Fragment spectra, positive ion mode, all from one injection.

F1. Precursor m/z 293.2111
strong (>30%): 67.0552 [C5H7+] 81.0707 [C6H9+] 93.0706 [C7H9+] 95.0862 [C7H11+ (C11H18O3 lost)] 105.0704 [C8H9+ (C10H20O3 lost)] 107.0862 [C8H11+ (C10H18O3 lost)] 119.0860 [C9H11+ (C9H18O3 lost)] 133.1015 [C10H13+ (C8H16O3 lost)] 275.2008 [C18H27O2+ (H2O lost)] 293.2109 [precursor]
Interpretation: Composition C18H29O3+; not identified further. RT = 219 s

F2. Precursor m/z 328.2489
strong (>30%): 67.0551 [C5H7+] 79.0551 [C6H7+] 81.0707 [C6H9+] 91.0550 [C7H7+] 93.0706 [C7H9+] 95.0861 [C7H11+] 105.0703 [C8H9+] 107.0860 [C8H11+] 119.0861 [C9H11+] 275.2008 [C18H27O2+ (2 H2O + NH3 lost)]
Interpretation: Likely formula C18H30O4 ([M+NH4]+, ion C18H34NO4+). RT = 219 s

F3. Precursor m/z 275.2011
strong (>30%): 105.0705 [C8H9+ (C10H18O2 lost)] 119.0860 [C9H11+ (C9H16O2 lost)] 133.1015 [C10H13+ (C8H14O2 lost)] 275.2008 [precursor]
medium (5-30%): 67.0552 [C5H7+] 81.0707 [C6H9+ (C12H18O2 lost)] 91.0550 [C7H7+ (C11H20O2 lost)] 93.0707 [C7H9+ (C11H18O2 lost)] 147.1170 [C11H15+ (C7H12O2 lost)] 159.1172 [C12H15+ (C6H12O2 lost)]
Interpretation: Composition C18H27O2+; not identified further. RT = 219 s

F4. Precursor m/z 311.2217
strong (>30%): 67.0549 [C5H7+] 81.0704 [C6H9+] 95.0860 [C7H11+] 105.0701 [C8H9+] 133.1011 [C10H13+ (C8H18O4 lost)] 275.1999 [C18H27O2+ (2 H2O lost)] 293.2100 [C18H29O3+ (H2O lost)]
medium (5-30%): 91.0547 [C7H7+] 107.0860 [C8H11+] 119.0854 [C9H11+ (C9H20O4 lost)]
Interpretation: Composition C18H31O4+; not identified further. Likely class: Fatty Acyls. RT = 220 s

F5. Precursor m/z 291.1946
strong (>30%): 81.0704 [C6H9+] 119.0857 [C9H11+ (C9H16O3 lost)] 273.1839 [C18H25O2+ (H2O lost)] 291.1940 [precursor]
medium (5-30%): 93.0702 [C7H9+ (C11H18O3 lost)] 105.0700 [C8H9+ (C10H18O3 lost)] 107.0855 [C8H11+ (C10H16O3 lost)] 131.0851 [C10H11+ (C8H16O3 lost)] 133.1009 [C10H13+ (C8H14O3 lost)] 135.0804 [C9H11O+ (C9H16O2 lost)]
Interpretation: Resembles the [M+H-2H2O]+ spectrum of FA 18:2;O3 (m/z 293.2111); the precursor differs by -H2. 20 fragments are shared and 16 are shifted. That gives C18H27O3+. The scaffold is a hypothesis. RT = 222 s

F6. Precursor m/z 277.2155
strong (>30%): 67.0551 [C5H7+] 79.0550 [C6H7+ (C12H22O2 lost)] 81.0706 [C6H9+ (C12H20O2 lost)] 91.0549 [C7H7+ (C11H22O2 lost)] 93.0704 [C7H9+ (C11H20O2 lost)] 95.0861 [C7H11+ (C11H18O2 lost)] 105.0702 [C8H9+ (C10H20O2 lost)] 107.0859 [C8H11+ (C10H18O2 lost)] 121.1014 [C9H13+ (C9H16O2 lost)] 277.2153 [precursor]
Interpretation: Composition C18H29O2+; not identified further. RT = 224 s

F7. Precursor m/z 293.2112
strong (>30%): 67.0552 [C5H7+] 81.0706 [C6H9+] 93.0705 [C7H9+] 95.0861 [C7H11+ (C11H18O3 lost)] 105.0702 [C8H9+ (C10H20O3 lost)] 107.0859 [C8H11+ (C10H18O3 lost)] 119.0859 [C9H11+ (C9H18O3 lost)] 133.1012 [C10H13+ (C8H16O3 lost)] 275.2002 [C18H27O2+ (H2O lost)] 293.2108 [precursor]
Interpretation: Composition C18H29O3+; not identified further. RT = 224 s

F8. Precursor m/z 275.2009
strong (>30%): 105.0703 [C8H9+ (C10H18O2 lost)] 119.0858 [C9H11+ (C9H16O2 lost)] 133.1013 [C10H13+ (C8H14O2 lost)] 275.2006 [precursor]
medium (5-30%): 79.0549 [C6H7+ (C12H20O2 lost)] 81.0707 [C6H9+ (C12H18O2 lost)] 91.0550 [C7H7+ (C11H20O2 lost)] 93.0704 [C7H9+ (C11H18O2 lost)] 107.0859 [C8H11+ (C10H16O2 lost)] 147.1167 [C11H15+ (C7H12O2 lost)]
Interpretation: Composition C18H27O2+; not identified further. Likely class: Fatty Acyls. RT = 224 s

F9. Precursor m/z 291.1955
strong (>30%): 81.0705 [C6H9+] 95.0497 [C6H7O+ (C12H20O2 lost)] 109.0652 [C7H9O+ (C11H18O2 lost)] 135.0806 [C9H11O+ (C9H16O2 lost)] 273.1845 [C18H25O2+ (H2O lost)] 291.1951 [precursor]
medium (5-30%): 67.0551 [C5H7+] 79.0549 [C6H7+] 93.0704 [C7H9+ (C11H18O3 lost)] 107.0860 [C8H11+ (C10H16O3 lost)]
Interpretation: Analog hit: FA 18:3;O2 | [M+H-H2O]+ | delta -2.0157 | -H2. (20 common, 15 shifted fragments) That gives C18H27O3+. The formula is firmer than the structure. RT = 225 s

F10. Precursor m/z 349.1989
strong (>30%): 235.1306 [C12H20NaO3+ (C6H10O2 lost)] 349.1986 [precursor]
medium (5-30%): 137.0573 [C6H10NaO2+] 206.1277 236.1384
weak (<5%): 81.0705 [C6H9+] 97.0652 [C6H9O+] 107.0105 [C4H4NaO2+] 177.1248 [C10H18NaO+ (C8H12O4 lost)] 331.1895 [C18H28NaO4+ (H2O lost)]
Interpretation: Likely formula C18H30O5 ([M+Na]+, ion C18H30NaO5+). RT = 225 s

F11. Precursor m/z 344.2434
strong (>30%): 81.0706 [C6H9+] 97.0653 [C6H9O+]
medium (5-30%): 67.0551 [C5H7+] 69.0344 [C4H5O+] 69.0707 [C5H9+] 79.0550 [C6H7+] 93.0705 [C7H9+] 95.0861 [C7H11+] 107.0860 [C8H11+] 195.1381 [C12H19O2+ (C6H15NO3 lost)]
Interpretation: Likely formula C18H30O5 ([M+NH4]+, ion C18H34NO5+). RT = 226 s

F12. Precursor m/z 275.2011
strong (>30%): 105.0704 [C8H9+ (C10H18O2 lost)] 119.0858 [C9H11+ (C9H16O2 lost)] 133.1017 [C10H13+ (C8H14O2 lost)] 147.1170 [C11H15+ (C7H12O2 lost)] 275.2007 [precursor]
medium (5-30%): 67.0550 [C5H7+] 81.0706 [C6H9+ (C12H18O2 lost)] 91.0548 [C7H7+ (C11H20O2 lost)] 93.0705 [C7H9+ (C11H18O2 lost)] 95.0860 [C7H11+ (C11H16O2 lost)]
Interpretation: Composition C18H27O2+; not identified further. RT = 227 s

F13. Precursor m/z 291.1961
strong (>30%): 273.1860 [C18H25O2+ (H2O lost)] 291.1965 [precursor]
medium (5-30%): 67.0553 [C5H7+] 81.0709 [C6H9+] 93.0708 [C7H9+ (C11H18O3 lost)] 105.0706 [C8H9+ (C10H18O3 lost)] 107.0500 [C7H7O+ (C11H20O2 lost)] 107.0865 [C8H11+ (C10H16O3 lost)] 119.0863 [C9H11+ (C9H16O3 lost)] 149.0972 [C10H13O+ (C8H14O2 lost)]
Interpretation: Composition C18H27O3+; not identified further. RT = 227 s

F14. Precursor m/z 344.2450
strong (>30%): 67.0552 [C5H7+] 69.0708 [C5H9+] 79.0551 [C6H7+] 81.0707 [C6H9+] 97.0655 [C6H9O+]
medium (5-30%): 69.0344 [C4H5O+] 81.0343 [C5H5O+] 91.0549 [C7H7+] 93.0707 [C7H9+] 105.0705 [C8H9+]
Interpretation: Likely formula C18H30O5 ([M+NH4]+, ion C18H34NO5+). RT = 228 s

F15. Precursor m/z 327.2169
strong (>30%): 81.0707 [C6H9+] 83.0498 [C5H7O+] 97.0290 [C5H5O2+] 165.1282 [C11H17O+ (C7H14O4 lost)] 193.1231 [C12H17O2+ (C6H14O3 lost)] 211.1328 [C12H19O3+ (C6H12O2 lost)]
medium (5-30%): 67.0550 [C5H7+] 71.0862 [C5H11+] 95.0860 [C7H11+] 98.9848
Interpretation: Composition C18H31O5+; not identified further. RT = 229 s

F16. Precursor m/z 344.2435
strong (>30%): 81.0707 [C6H9+]
medium (5-30%): 55.0552 [C4H7+] 67.0552 [C5H7+] 69.0343 [C4H5O+] 79.0551 [C6H7+] 81.0343 [C5H5O+] 83.0863 [C6H11+] 91.0548 [C7H7+] 93.0706 [C7H9+] 193.1225
Interpretation: Likely formula C18H30O5 ([M+NH4]+, ion C18H34NO5+). RT = 231 s

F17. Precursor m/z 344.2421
strong (>30%): 81.0703 [C6H9+]
medium (5-30%): 55.0548 [C4H7+] 67.0546 [C5H7+] 79.0546 [C6H7+] 81.0340 [C5H5O+] 83.0857 [C6H11+] 91.0544 [C7H7+] 93.0700 [C7H9+] 193.1216 211.1318
Interpretation: Likely formula C18H30O5 ([M+NH4]+, ion C18H34NO5+). RT = 233 s

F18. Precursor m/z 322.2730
strong (>30%): 62.0607 [C2H8NO+] 322.2719 [precursor]
medium (5-30%): 67.0547 [C5H7+] 79.0548 [C6H7+] 81.0702 [C6H9+] 93.0700 [C7H9+] 95.0854 [C7H11+] 109.1010 [C8H13+] 121.1009 [C9H13+]
weak (<5%): 261.2204
Interpretation: C20H35NO2, seen as [M+H]+: NAE 18:3. The chain is known only by its carbons and double bonds. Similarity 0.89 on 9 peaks. RT = 236 s

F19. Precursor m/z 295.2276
strong (>30%): 67.0552 [C5H7+] 69.0709 [C5H9+] 81.0708 [C6H9+] 83.0865 [C6H11+] 93.0707 [C7H9+] 95.0863 [C7H11+] 107.0861 [C8H11+ (C10H20O3 lost)] 121.1018 [C9H13+ (C9H18O3 lost)] 277.2165 [C18H29O2+ (H2O lost)] 295.2267 [precursor]
Interpretation: Composition C18H31O3+; not identified further. RT = 238 s

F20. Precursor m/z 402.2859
strong (>30%): 91.0549 [C7H7+] 93.0706 [C7H9+] 95.0862 [C7H11+] 105.0704 [C8H9+] 117.0703 [C9H9+] 119.0858 [C9H11+] 131.0858 [C10H11+] 133.1014 [C10H13+] 159.1171 [C12H15+] 259.2057 [C18H27O+ (C3H13NO5 lost)]
Interpretation: Likely formula C21H36O6 ([M+NH4]+, ion C21H40NO6+). RT = 239 s

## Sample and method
Species: Alocasia macrorrhizos
Instrument: Q Exactive
Method: Q Exactive, reverse phase C18, ESI positive
Extract: ethyl acetate (100%)
Material: leaves
Dataset: sdiv ecometabolomics toydataset
Keywords: ecometabolomics
MassIVE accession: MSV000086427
